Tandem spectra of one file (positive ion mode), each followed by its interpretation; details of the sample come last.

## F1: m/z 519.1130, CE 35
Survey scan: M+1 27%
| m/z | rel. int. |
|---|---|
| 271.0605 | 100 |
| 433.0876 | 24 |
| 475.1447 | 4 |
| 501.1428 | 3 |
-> Ion formula C24H23O13+; adduct and structure open. Estimated probability 0.90. RT = 50.1 min.
Possible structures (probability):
Pelargonidin 3-O-(6-O-malonyl-glucoside), O=C(O)CC(=O)OCC1OC(Oc2cc3c(O)cc(O)cc3[o+]c2-c2ccc(O)cc2)C(O)C(O)C1O as [M]+: 9%
Malonylgenistin, O=C(O)CC(=O)OCC1OC(Oc2cc(O)c3c(=O)c(-c4ccc(O)cc4)coc3c2)C(O)C(O)C1O as [M+H]+: 4%
O=C(O)CC(=O)OCC1OC(Oc2cc(O)c3c(=O)cc(-c4ccc(O)cc4)oc3c2)C(O)C(O)C1O as [M+H]+: 3%
none of these: 84%
Peak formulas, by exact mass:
271.0605 = C15H11O5+

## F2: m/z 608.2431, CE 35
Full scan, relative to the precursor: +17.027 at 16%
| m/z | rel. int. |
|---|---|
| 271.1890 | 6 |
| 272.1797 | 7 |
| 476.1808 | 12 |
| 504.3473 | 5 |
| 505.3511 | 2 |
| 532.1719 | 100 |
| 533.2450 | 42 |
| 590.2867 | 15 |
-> Formula only (level 4): C30H31F2N7O5, [M+H]+. RT = 66.3 min.
Peak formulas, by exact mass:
533.2450 = C29H31F2N6O2+ (CHNO3 lost)
532.1719 = C26H23FN7O5+ (C4H9F lost)

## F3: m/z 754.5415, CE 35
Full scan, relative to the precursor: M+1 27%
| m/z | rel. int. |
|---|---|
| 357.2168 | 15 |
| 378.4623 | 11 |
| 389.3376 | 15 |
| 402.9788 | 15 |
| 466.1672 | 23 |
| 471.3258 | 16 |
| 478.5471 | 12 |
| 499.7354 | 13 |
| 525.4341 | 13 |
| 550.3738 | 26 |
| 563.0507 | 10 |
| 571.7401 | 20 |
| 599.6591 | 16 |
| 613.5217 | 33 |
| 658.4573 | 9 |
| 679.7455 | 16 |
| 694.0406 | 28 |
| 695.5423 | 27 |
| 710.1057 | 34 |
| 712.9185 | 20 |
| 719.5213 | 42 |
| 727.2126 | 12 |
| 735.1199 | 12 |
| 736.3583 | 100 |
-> [M+H]+ of PE 37:4, C42H76NO8P (rule-based lipid annotation). RT = 91.4 min.
Peak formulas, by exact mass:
613.5217 = C40H69O4+

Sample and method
Listed for the study as a whole: Petroselinum crispum, blank sample
MS platform: LTQ-FT (Thermo Fisher Scientific)
Sample: treatment: cultivation shelf grown, 15N labeled; cultivar: Paramount; organism: Petroselinum crispum; tissue: root
Data set: LC-MS analysis of parsley
Repository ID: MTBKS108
